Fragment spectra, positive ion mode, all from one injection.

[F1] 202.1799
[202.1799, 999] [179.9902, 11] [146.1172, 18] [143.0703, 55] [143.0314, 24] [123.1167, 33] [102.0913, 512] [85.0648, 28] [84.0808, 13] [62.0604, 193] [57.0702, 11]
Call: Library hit: 4-Hydroxy-1-(2-hydroxyethyl)-2,2,6,6-tetramethylpiperidine; C11H23NO2; [M+H]+; CC1(C)CC(O)CC(C)(C)N1CCO. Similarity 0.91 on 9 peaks. Observed at 0.3 min.
Peak assignments: 62.0604 C2H8NO+ (loss of C9H16O); 84.0808 C5H10N+ tetrahydropyridinium (piperidine type); 85.0648 C5H9O+ (loss of C6H15NO); 102.0913 C5H12NO+ (loss of C6H12O); 123.1167 C9H15+ (loss of C2H9NO2); 146.1172 C7H16NO2+ (loss of C4H8); 202.1799 C11H24NO2+ (precursor)

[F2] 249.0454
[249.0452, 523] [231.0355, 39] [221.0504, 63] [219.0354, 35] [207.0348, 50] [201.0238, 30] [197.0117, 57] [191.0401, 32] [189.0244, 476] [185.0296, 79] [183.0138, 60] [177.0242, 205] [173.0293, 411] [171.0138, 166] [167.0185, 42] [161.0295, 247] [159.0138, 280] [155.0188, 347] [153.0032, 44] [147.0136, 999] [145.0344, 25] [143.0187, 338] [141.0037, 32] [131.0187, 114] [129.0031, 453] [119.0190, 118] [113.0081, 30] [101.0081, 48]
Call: Unassigned. Observed at 0.3 min.

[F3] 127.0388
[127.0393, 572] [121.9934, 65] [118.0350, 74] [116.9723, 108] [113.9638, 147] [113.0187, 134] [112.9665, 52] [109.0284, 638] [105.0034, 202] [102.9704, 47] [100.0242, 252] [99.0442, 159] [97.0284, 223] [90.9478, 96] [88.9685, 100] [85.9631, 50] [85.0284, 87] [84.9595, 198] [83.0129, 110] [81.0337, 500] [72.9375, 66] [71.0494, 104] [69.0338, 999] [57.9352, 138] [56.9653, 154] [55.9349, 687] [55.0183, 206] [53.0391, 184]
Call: Ion formula C6H7O3+; adduct and structure open. Estimated probability 0.99. Observed at 0.3 min.
Peak assignments: 53.0391 C4H5+ (loss of C2H2O3); 55.0183 C3H3O+ (loss of C3H4O2); 69.0338 C4H5O+ (loss of C2H2O2); 71.0494 C4H7O+ (loss of C2O2); 81.0337 C5H5O+ (loss of CH2O2); 83.0129 C4H3O2+ (loss of C2H4O); 85.0284 C4H5O2+ (loss of C2H2O); 97.0284 C5H5O2+ (loss of CH2O); 99.0442 C5H7O2+ (loss of CO); 109.0284 C6H5O2+ (loss of H2O); 127.0393 C6H7O3+ (precursor)

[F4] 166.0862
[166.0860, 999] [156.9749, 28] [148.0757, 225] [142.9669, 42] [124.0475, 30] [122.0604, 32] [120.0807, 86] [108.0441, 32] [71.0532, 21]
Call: Likely formula C9H11NO2 ([M+H]+, ion C9H12NO2+). Estimated probability 0.84. Observed at 0.4 min.
Peak assignments: 108.0441 C6H6NO+ (loss of C3H6O); 120.0807 C8H10N+ (loss of CH2O2); 122.0604 C7H8NO+ (loss of C2H4O); 148.0757 C9H10NO+ (loss of H2O); 166.0860 C9H12NO2+ (precursor)
Ranked candidates for C9H11NO2 [M+H]+: 0.10 Atrolactamide, CC(O)(C(N)=O)c1ccccc1; 0.90 not listed

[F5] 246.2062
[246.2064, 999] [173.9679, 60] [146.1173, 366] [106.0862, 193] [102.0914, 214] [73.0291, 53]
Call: Ion formula C13H28NO3+; adduct and structure open. Estimated probability 1.00. Observed at 0.4 min.
Peak assignments: 73.0291 C3H5O2+ (loss of C10H23NO); 102.0914 C5H12NO+ (loss of C8H16O2); 106.0862 C4H12NO2+ (loss of C9H16O); 146.1173 C7H16NO2+ (loss of C6H12O); 246.2064 C13H28NO3+ (precursor)

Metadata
Mass spectrometer: Q Exactive
Study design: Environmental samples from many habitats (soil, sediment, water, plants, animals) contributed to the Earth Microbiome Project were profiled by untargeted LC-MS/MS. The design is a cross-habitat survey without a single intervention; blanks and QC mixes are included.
Run type: blank
Method: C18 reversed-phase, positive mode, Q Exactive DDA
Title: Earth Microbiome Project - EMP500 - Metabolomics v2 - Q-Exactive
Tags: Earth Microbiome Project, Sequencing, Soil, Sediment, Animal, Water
